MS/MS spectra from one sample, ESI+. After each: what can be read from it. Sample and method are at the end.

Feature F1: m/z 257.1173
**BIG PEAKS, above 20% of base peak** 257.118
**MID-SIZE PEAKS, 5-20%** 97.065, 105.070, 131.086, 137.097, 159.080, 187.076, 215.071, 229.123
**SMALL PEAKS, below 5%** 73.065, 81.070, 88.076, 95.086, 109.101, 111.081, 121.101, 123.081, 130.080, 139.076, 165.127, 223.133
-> The ion is C16H17O3+. Retention 4.7 min.
Peak assignments: 73.065: C4H9O+ | 81.070: C6H9+ | 95.086: C7H11+ | 97.065: C6H9O+ | 105.070: C8H9+ | 109.101: C8H13+ | 111.081: C7H11O+ | 121.101: C9H13+ | 131.086: C10H11+ | 137.097: C9H13O+ | 139.076: C8H11O2+ | 159.080: C11H11O+ loss of C5H6O2 | 187.076: C12H11O2+ loss of C4H6O | 215.071: C13H11O3+ loss of C3H6 | 229.123: C15H17O2+ loss of CO | 257.118: precursor

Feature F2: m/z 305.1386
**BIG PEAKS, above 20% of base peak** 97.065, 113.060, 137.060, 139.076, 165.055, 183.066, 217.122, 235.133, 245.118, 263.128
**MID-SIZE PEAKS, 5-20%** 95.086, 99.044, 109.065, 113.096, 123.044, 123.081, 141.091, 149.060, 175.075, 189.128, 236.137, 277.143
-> The ion is C17H21O5+. Retention 4.5 min.
Peak assignments: 95.086: C7H11+ | 97.065: C6H9O+ | 99.044: C5H7O2+ | 109.065: C7H9O+ | 113.060: C6H9O2+ | 113.096: C7H13O+ | 123.044: C7H7O2+ | 137.060: C8H9O2+ | 139.076: C8H11O2+ | 141.091: C8H13O2+ | 149.060: C9H9O2+ | 165.055: C9H9O3+ | 175.075: C11H11O2+ | 183.066: C9H11O4+ | 189.128: C13H17O+ | 217.122: C14H17O2+ loss of C3H4O3 | 235.133: C14H19O3+ loss of C3H2O2 | 245.118: C15H17O3+ loss of C2H4O2 | 263.128: C15H19O4+ loss of C2H2O

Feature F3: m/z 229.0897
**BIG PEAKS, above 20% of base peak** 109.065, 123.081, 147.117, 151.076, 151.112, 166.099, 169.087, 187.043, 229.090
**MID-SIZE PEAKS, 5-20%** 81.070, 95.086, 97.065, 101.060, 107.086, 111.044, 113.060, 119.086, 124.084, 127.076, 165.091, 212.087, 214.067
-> Likely formula C11H16O3S ([M+H]+, ion C11H17O3S+). Retention 2.9 min.
Peak assignments: 81.070: C6H9+ | 95.086: C7H11+ | 97.065: C6H9O+ | 101.060: C5H9O2+ | 107.086: C8H11+ | 109.065: C7H9O+ | 111.044: C6H7O2+ | 113.060: C6H9O2+ | 119.086: C9H11+ | 127.076: C7H11O2+ | 147.117: C11H15+ loss of H2O3S | 151.076: C9H11O2+ loss of C2H6OS | 151.112: C10H15O+ loss of CH2O2S | 165.091: C10H13O2+ loss of CH4OS | 166.099: C10H14O2+• | 169.087: C9H13O3+ loss of C2H4S | 187.043: C8H11O3S+ loss of C3H6 | 212.087: C11H16O2S+• | 214.067: C10H14O3S+• | 229.090: precursor

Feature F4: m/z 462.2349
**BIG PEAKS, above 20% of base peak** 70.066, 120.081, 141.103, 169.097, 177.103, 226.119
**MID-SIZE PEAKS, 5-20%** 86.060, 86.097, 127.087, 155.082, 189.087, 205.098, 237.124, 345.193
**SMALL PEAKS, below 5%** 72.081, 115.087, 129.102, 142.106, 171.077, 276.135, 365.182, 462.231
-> Likely formula C22H31N5O6 ([M+H]+, ion C22H32N5O6+). Likely class: Polypeptides. Retention 2.1 min.
Peak assignments: 70.066: C4H8N+ | 86.060: C4H8NO+ | 86.097: C5H12N+ | 120.081: C8H10N+ | 127.087: C6H11N2O+ | 141.103: C7H13N2O+ | 155.082: C7H11N2O2+ | 169.097: C8H13N2O2+ | 177.103: C10H13N2O+ | 189.087: C7H13N2O4+ | 205.098: C11H13N2O2+ | 226.119: C10H16N3O3+ | 237.124: C12H17N2O3+ | 345.193: C18H25N4O3+ | 462.231: precursor
Possible structures for C22H31N5O6 [M+H]+ (probability): CC(NC(=O)C(Cc1ccccc1)NC(=O)CNC(=O)C(C)NC(=O)C1CCCN1)C(=O)O (in silico) (0.21) | none of these (0.79)

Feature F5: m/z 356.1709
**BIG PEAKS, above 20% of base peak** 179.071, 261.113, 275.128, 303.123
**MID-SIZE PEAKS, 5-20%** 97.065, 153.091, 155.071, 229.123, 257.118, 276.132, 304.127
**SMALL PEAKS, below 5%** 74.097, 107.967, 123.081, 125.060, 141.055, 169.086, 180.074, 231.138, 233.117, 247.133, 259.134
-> Likely formula C17H22O7 ([M+NH4]+, ion C17H26NO7+). Retention 3.9 min.
Peak assignments: 97.065: C6H9O+ | 125.060: C7H9O2+ | 141.055: C7H9O3+ | 153.091: C9H13O2+ | 155.071: C8H11O3+ | 179.071: C10H11O3+ | 229.123: C15H17O2+ | 257.118: C16H17O3+ loss of CH9NO4 | 261.113: C15H17O4+ loss of C2H9NO3 | 275.128: C16H19O4+ loss of CH7NO3 | 303.123: C17H19O5+ loss of 2 H2O + NH3

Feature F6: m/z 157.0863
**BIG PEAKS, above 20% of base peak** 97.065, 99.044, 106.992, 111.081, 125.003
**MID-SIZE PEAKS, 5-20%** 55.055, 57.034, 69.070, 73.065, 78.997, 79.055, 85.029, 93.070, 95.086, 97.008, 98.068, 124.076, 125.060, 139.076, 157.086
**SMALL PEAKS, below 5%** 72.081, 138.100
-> The ion is C8H13O3+. Retention 2.3 min.
Peak assignments: 55.055: C4H7+ | 57.034: C3H5O+ | 69.070: C5H9+ loss of C3H4O3 | 73.065: C4H9O+ loss of C4H4O2 | 79.055: C6H7+ loss of C2H6O3 | 85.029: C4H5O2+ loss of C4H8O | 93.070: C7H9+ loss of CH2O2 + H2O | 95.086: C7H11+ loss of CH2O3 | 97.065: C6H9O+ loss of C2H4O2 | 99.044: C5H7O2+ loss of C3H6O | 111.081: C7H11O+ loss of CH2O2 | 125.060: C7H9O2+ loss of CH4O | 139.076: C8H11O2+ loss of H2O | 157.086: precursor

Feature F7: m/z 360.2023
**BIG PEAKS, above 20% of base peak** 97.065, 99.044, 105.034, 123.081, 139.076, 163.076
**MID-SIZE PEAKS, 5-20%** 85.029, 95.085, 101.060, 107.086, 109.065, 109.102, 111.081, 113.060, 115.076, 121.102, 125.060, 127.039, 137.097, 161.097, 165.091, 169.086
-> Level 4: C17H30NO7+. Retention 3.5 min.
Peak assignments: 85.029: C4H5O2+ | 95.085: C7H11+ | 97.065: C6H9O+ | 99.044: C5H7O2+ | 101.060: C5H9O2+ | 105.034: C7H5O+ | 107.086: C8H11+ | 109.065: C7H9O+ | 109.102: C8H13+ | 111.081: C7H11O+ | 113.060: C6H9O2+ | 115.076: C6H11O2+ | 121.102: C9H13+ | 125.060: C7H9O2+ | 127.039: C6H7O3+ | 137.097: C9H13O+ | 139.076: C8H11O2+ | 161.097: C11H13O+ | 163.076: C10H11O2+ | 165.091: C10H13O2+ | 169.086: C9H13O3+

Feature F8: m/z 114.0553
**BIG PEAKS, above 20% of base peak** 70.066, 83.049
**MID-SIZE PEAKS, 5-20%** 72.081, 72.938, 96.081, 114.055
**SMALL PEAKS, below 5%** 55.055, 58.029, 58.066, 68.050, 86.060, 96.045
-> The ion is C5H8NO2+. Retention 1.2 min.
Peak assignments: 58.029: C2H4NO+ loss of C3H4O | 70.066: C4H8N+ loss of CO2 | 86.060: C4H8NO+ loss of CO | 114.055: precursor

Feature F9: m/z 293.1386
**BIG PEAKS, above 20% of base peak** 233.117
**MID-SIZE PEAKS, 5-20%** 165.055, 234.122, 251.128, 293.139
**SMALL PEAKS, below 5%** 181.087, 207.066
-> Likely formula C16H20O5 ([M+H]+, ion C16H21O5+). Retention 4.0 min.
Peak assignments: 165.055: C9H9O3+ | 233.117: C14H17O3+ loss of C2H4O2 | 251.128: C14H19O4+ loss of C2H2O | 293.139: precursor

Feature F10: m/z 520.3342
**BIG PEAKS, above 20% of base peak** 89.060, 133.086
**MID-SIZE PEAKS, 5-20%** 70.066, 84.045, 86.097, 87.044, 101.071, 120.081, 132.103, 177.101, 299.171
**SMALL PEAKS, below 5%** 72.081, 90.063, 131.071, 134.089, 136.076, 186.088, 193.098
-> The ion is C22H50NO12+. Likely class: Organooxygen compounds. Retention 2.7 min.
Peak assignments: 87.044: C4H7O2+ | 89.060: C4H9O2+ | 133.086: C6H13O3+ | 299.171: C12H27O8+

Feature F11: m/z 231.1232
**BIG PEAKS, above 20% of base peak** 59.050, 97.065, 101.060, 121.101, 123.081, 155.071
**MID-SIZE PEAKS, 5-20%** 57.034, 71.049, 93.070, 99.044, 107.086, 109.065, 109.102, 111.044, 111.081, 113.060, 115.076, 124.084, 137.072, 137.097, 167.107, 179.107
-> Best ion formula, uncertain: C11H19O5+. Retention 2.6 min.
Peak assignments: 57.034: C3H5O+ | 59.050: C3H7O+ | 71.049: C4H7O+ | 93.070: C7H9+ | 97.065: C6H9O+ | 99.044: C5H7O2+ | 101.060: C5H9O2+ | 107.086: C8H11+ | 109.065: C7H9O+ | 109.102: C8H13+ | 111.044: C6H7O2+ | 111.081: C7H11O+ | 113.060: C6H9O2+ | 115.076: C6H11O2+ | 121.101: C9H13+ | 137.097: C9H13O+ loss of C2H6O4 | 155.071: C8H11O3+ loss of C3H8O2 | 167.107: C10H15O2+ loss of CH2O2 + H2O

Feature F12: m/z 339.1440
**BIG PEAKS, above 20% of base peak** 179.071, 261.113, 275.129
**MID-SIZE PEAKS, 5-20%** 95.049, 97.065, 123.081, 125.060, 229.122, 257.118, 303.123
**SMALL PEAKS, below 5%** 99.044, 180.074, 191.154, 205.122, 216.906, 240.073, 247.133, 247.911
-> The ion is C17H23O7+. Another ion of the same compound would help confirm this. Retention 3.9 min.
Peak assignments: 95.049: C6H7O+ | 97.065: C6H9O+ | 99.044: C5H7O2+ | 125.060: C7H9O2+ | 179.071: C10H11O3+ | 229.122: C15H17O2+ | 247.133: C15H19O3+ loss of C2H4O4 | 257.118: C16H17O3+ loss of CH6O4 | 261.113: C15H17O4+ loss of C2H6O3 | 275.129: C16H19O4+ loss of CH2O2 + H2O | 303.123: C17H19O5+ loss of 2 H2O

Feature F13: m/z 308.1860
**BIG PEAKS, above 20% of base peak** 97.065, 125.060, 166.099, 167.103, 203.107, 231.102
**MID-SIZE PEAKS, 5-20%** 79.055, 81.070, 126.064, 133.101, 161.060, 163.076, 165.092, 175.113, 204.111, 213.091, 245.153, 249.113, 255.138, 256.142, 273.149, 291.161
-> Likely formula C17H22O4 ([M+NH4]+, ion C17H26NO4+). Retention 4.8 min.
Peak assignments: 79.055: C6H7+ | 81.070: C6H9+ | 97.065: C6H9O+ | 125.060: C7H9O2+ | 133.101: C10H13+ | 161.060: C10H9O2+ | 163.076: C10H11O2+ | 165.092: C10H13O2+ | 166.099: C10H14O2+• | 175.113: C12H15O+ | 203.107: C13H15O2+ | 213.091: C14H13O2+ loss of C3H13NO2 | 231.102: C14H15O3+ loss of C3H11NO | 245.153: C16H21O2+ loss of CH5NO2 | 249.113: C14H17O4+ loss of C3H9N | 255.138: C17H19O2+ loss of 2 H2O + NH3 | 273.149: C17H21O3+ loss of H2O + NH3

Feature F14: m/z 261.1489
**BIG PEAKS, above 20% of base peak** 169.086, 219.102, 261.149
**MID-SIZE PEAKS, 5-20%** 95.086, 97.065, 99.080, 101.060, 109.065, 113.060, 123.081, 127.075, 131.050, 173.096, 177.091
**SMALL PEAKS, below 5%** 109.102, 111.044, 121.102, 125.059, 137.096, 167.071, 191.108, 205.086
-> The ion is C16H21O3+. Retention 3.8 min.
Peak assignments: 95.086: C7H11+ | 97.065: C6H9O+ | 99.080: C6H11O+ | 101.060: C5H9O2+ | 109.065: C7H9O+ | 109.102: C8H13+ | 111.044: C6H7O2+ | 113.060: C6H9O2+ | 121.102: C9H13+ | 125.059: C7H9O2+ | 127.075: C7H11O2+ | 131.050: C9H7O+ | 137.096: C9H13O+ | 167.071: C9H11O3+ loss of C7H10 | 169.086: C9H13O3+ loss of C7H8 | 173.096: C12H13O+ loss of C4H8O2 | 177.091: C11H13O2+ loss of C5H8O | 191.108: C12H15O2+ loss of C4H6O | 205.086: C12H13O3+ loss of C4H8 | 219.102: C13H15O3+ loss of C3H6 | 261.149: precursor

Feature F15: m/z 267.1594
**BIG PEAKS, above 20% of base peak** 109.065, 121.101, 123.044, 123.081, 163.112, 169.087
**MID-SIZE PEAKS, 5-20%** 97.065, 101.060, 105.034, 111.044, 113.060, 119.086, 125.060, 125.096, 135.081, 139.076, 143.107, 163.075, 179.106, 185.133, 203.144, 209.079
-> Likely formula C15H22O4 ([M+H]+, ion C15H23O4+). Retention 3.8 min.
Peak assignments: 97.065: C6H9O+ | 101.060: C5H9O2+ | 105.034: C7H5O+ | 109.065: C7H9O+ | 111.044: C6H7O2+ | 113.060: C6H9O2+ | 119.086: C9H11+ | 121.101: C9H13+ | 123.044: C7H7O2+ | 125.060: C7H9O2+ | 125.096: C8H13O+ | 135.081: C9H11O+ | 139.076: C8H11O2+ | 143.107: C8H15O2+ | 163.075: C10H11O2+ | 163.112: C11H15O+ | 169.087: C9H13O3+ loss of C6H10O | 179.106: C11H15O2+ loss of C4H8O2 | 185.133: C14H17+ loss of CH6O4 | 203.144: C14H19O+ loss of CH2O2 + H2O

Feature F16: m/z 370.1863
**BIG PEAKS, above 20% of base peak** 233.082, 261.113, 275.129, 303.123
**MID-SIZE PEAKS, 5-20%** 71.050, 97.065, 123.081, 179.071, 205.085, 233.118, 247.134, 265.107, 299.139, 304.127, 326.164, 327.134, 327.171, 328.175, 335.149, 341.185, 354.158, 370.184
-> Likely formula C18H24O7 ([M+NH4]+, ion C18H28NO7+). Retention 4.3 min.
Peak assignments: 71.050: C4H7O+ | 97.065: C6H9O+ | 179.071: C10H11O3+ | 233.118: C14H17O3+ | 247.134: C15H19O3+ | 261.113: C15H17O4+ | 265.107: C14H17O5+ | 275.129: C16H19O4+ loss of C2H9NO3 | 303.123: C17H19O5+ loss of CH9NO2 | 335.149: C18H23O6+ loss of H2O + NH3 | 370.184: precursor

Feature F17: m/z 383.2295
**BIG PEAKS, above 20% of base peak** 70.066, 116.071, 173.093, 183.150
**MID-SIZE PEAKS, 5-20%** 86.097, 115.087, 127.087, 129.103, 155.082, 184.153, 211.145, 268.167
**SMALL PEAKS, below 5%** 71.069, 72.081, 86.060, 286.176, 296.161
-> Likely formula C18H30N4O5 ([M+H]+, ion C18H31N4O5+). Likely class: Polypeptides. Retention 1.9 min.
Peak assignments: 70.066: C4H8N+ | 86.097: C5H12N+ | 115.087: C5H11N2O+ | 116.071: C5H10NO2+ | 127.087: C6H11N2O+ | 129.103: C6H13N2O+ | 155.082: C7H11N2O2+ | 173.093: C7H13N2O3+ | 183.150: C10H19N2O+ | 211.145: C11H19N2O2+ | 268.167: C13H22N3O3+ | 296.161: C14H22N3O4+ loss of C4H9NO
Possible structures for C18H30N4O5 [M+H]+ (probability): CCC(C)C(NC(=O)C1CCCN1)C(=O)NCC(=O)N1CCCC1C(=O)O (in silico) (0.07) | CC(C)CC(NC(=O)C1CCCN1)C(=O)NCC(=O)N1CCCC1C(=O)O (in silico) (0.06) | none of these (0.87)

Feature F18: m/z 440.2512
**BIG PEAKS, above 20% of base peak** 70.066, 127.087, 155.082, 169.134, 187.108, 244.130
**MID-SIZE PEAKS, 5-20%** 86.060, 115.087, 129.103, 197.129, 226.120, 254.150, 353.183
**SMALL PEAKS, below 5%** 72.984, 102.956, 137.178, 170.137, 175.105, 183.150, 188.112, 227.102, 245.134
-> Likely formula C20H33N5O6 ([M+H]+, ion C20H34N5O6+). Likely class: Polypeptides. Retention 0.8 min.
Peak assignments: 70.066: C4H8N+ | 86.060: C4H8NO+ | 115.087: C5H11N2O+ | 127.087: C6H11N2O+ | 129.103: C6H13N2O+ | 155.082: C7H11N2O2+ | 169.134: C9H17N2O+ | 187.108: C8H15N2O3+ | 197.129: C10H17N2O2+ | 226.120: C10H16N3O3+ | 244.130: C10H18N3O4+ | 254.150: C12H20N3O3+ | 353.183: C16H25N4O5+ loss of C4H9NO
Possible structures for C20H33N5O6 [M+H]+ (probability): CC(NC(=O)C1CCCN1C(=O)CNC(=O)C(NC(=O)C1CCCN1)C(C)C)C(=O)O (in silico) (0.20) | none of these (0.80)

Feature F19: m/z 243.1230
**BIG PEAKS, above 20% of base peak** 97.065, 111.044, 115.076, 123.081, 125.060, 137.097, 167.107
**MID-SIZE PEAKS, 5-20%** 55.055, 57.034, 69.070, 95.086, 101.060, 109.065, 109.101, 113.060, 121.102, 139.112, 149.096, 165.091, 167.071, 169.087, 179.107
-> Likely formula C12H18O5 ([M+H]+, ion C12H19O5+). Retention 2.6 min.
Peak assignments: 55.055: C4H7+ | 57.034: C3H5O+ | 69.070: C5H9+ | 95.086: C7H11+ | 97.065: C6H9O+ | 101.060: C5H9O2+ | 109.065: C7H9O+ | 109.101: C8H13+ | 111.044: C6H7O2+ | 113.060: C6H9O2+ | 115.076: C6H11O2+ | 121.102: C9H13+ | 125.060: C7H9O2+ | 137.097: C9H13O+ | 139.112: C9H15O+ | 149.096: C10H13O+ loss of C2H6O4 | 165.091: C10H13O2+ loss of C2H6O3 | 167.071: C9H11O3+ loss of C3H8O2 | 167.107: C10H15O2+ loss of C2H4O3 | 169.087: C9H13O3+ loss of C3H6O2 | 179.107: C11H15O2+ loss of CH2O2 + H2O

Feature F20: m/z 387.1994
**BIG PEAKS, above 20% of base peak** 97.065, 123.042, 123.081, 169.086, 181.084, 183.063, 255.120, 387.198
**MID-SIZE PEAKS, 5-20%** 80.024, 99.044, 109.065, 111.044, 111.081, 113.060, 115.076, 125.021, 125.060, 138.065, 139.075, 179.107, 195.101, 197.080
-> Likely formula C17H32O8 ([M+Na]+, ion C17H32NaO8+). Retention 3.2 min.
Peak assignments: 97.065: C6H9O+ | 99.044: C5H7O2+ | 109.065: C7H9O+ | 111.044: C6H7O2+ | 111.081: C7H11O+ | 113.060: C6H9O2+ | 115.076: C6H11O2+ | 123.042: C5H8NaO2+ | 125.021: C4H6NaO3+ | 125.060: C7H9O2+ | 139.075: C8H11O2+ | 169.086: C9H13O3+ | 179.107: C11H15O2+ | 181.084: C8H14NaO3+ | 183.063: C7H12NaO4+ | 195.101: C9H16NaO3+ | 197.080: C8H14NaO4+ | 255.120: C11H20NaO5+ | 387.198: precursor

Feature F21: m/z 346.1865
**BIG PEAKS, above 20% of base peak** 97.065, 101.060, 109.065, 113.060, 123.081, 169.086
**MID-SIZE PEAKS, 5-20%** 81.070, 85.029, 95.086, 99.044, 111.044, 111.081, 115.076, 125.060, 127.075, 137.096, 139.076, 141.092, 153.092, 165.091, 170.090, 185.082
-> The ion is C16H28NO7+. Retention 2.8 min.
Peak assignments: 81.070: C6H9+ | 85.029: C4H5O2+ | 95.086: C7H11+ | 97.065: C6H9O+ | 99.044: C5H7O2+ | 101.060: C5H9O2+ | 109.065: C7H9O+ | 111.044: C6H7O2+ | 111.081: C7H11O+ | 113.060: C6H9O2+ | 115.076: C6H11O2+ | 125.060: C7H9O2+ | 127.075: C7H11O2+ | 137.096: C9H13O+ | 139.076: C8H11O2+ | 141.092: C8H13O2+ | 153.092: C9H13O2+ | 165.091: C10H13O2+ | 169.086: C9H13O3+ | 185.082: C9H13O4+

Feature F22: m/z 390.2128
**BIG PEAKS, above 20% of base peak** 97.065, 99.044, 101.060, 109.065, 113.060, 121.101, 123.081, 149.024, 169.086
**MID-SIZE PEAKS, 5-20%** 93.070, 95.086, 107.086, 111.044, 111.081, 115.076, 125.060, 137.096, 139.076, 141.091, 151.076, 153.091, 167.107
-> The ion is C18H32NO8+. Retention 3.2 min.
Peak assignments: 93.070: C7H9+ | 95.086: C7H11+ | 97.065: C6H9O+ | 99.044: C5H7O2+ | 101.060: C5H9O2+ | 107.086: C8H11+ | 109.065: C7H9O+ | 111.044: C6H7O2+ | 111.081: C7H11O+ | 113.060: C6H9O2+ | 115.076: C6H11O2+ | 121.101: C9H13+ | 125.060: C7H9O2+ | 137.096: C9H13O+ | 139.076: C8H11O2+ | 141.091: C8H13O2+ | 149.024: C8H5O3+ | 151.076: C9H11O2+ | 153.091: C9H13O2+ | 167.107: C10H15O2+ | 169.086: C9H13O3+

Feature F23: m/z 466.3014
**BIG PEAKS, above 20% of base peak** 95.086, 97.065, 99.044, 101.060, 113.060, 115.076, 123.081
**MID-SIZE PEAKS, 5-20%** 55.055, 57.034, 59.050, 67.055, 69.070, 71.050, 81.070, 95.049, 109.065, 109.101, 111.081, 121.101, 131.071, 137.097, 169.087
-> Likely formula C22H40O9 ([M+NH4]+, ion C22H44NO9+). Retention 3.8 min.
Peak assignments: 55.055: C4H7+ | 57.034: C3H5O+ | 59.050: C3H7O+ | 67.055: C5H7+ | 69.070: C5H9+ | 71.050: C4H7O+ | 81.070: C6H9+ | 95.049: C6H7O+ | 95.086: C7H11+ | 97.065: C6H9O+ | 99.044: C5H7O2+ | 101.060: C5H9O2+ | 109.065: C7H9O+ | 109.101: C8H13+ | 111.081: C7H11O+ | 113.060: C6H9O2+ | 115.076: C6H11O2+ | 121.101: C9H13+ | 131.071: C6H11O3+ | 137.097: C9H13O+ | 169.087: C9H13O3+

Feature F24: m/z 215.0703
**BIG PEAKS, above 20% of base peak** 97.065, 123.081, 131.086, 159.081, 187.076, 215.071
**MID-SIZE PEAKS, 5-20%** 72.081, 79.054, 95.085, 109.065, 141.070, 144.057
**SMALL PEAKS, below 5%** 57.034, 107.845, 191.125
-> The ion is C13H11O3+. Retention 4.8 min.
Peak assignments: 57.034: C3H5O+ | 79.054: C6H7+ | 131.086: C10H11+ loss of C3O3 | 141.070: C11H9+ loss of C2H2O3 | 144.057: C10H8O+• | 159.081: C11H11O+ loss of C2O2 | 187.076: C12H11O2+ loss of CO | 215.071: precursor

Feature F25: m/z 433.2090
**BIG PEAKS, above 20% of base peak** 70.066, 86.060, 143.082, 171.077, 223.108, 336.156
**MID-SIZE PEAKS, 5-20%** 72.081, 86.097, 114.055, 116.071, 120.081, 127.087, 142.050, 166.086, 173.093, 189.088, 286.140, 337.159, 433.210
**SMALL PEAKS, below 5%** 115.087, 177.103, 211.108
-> Likely formula C21H28N4O6 ([M+H]+, ion C21H29N4O6+). Retention 2.1 min.
Peak assignments: 70.066: C4H8N+ | 72.081: C4H10N+ | 86.060: C4H8NO+ | 86.097: C5H12N+ | 114.055: C5H8NO2+ | 115.087: C5H11N2O+ | 116.071: C5H10NO2+ | 120.081: C8H10N+ | 127.087: C6H11N2O+ | 142.050: C6H8NO3+ | 143.082: C6H11N2O2+ | 166.086: C9H12NO2+ | 171.077: C7H11N2O3+ | 173.093: C7H13N2O3+ | 177.103: C10H13N2O+ | 189.088: C7H13N2O4+ | 211.108: C10H15N2O3+ | 223.108: C11H15N2O3+ | 286.140: C12H20N3O5+ | 336.156: C16H22N3O5+ loss of C5H7NO | 433.210: precursor
Possible structures for C21H28N4O6 [M+H]+ (probability): O=C(CNC(=O)C1CC(O)CN1C(=O)C1CCCN1)NC(Cc1ccccc1)C(=O)O (in silico) (0.21) | none of these (0.79)

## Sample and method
Organism: Homo sapiens
MS platform: Q Exactive
Sample: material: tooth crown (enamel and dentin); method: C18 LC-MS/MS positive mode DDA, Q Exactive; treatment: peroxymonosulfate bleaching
Data set: phase 3 300 human teeth samples
MassIVE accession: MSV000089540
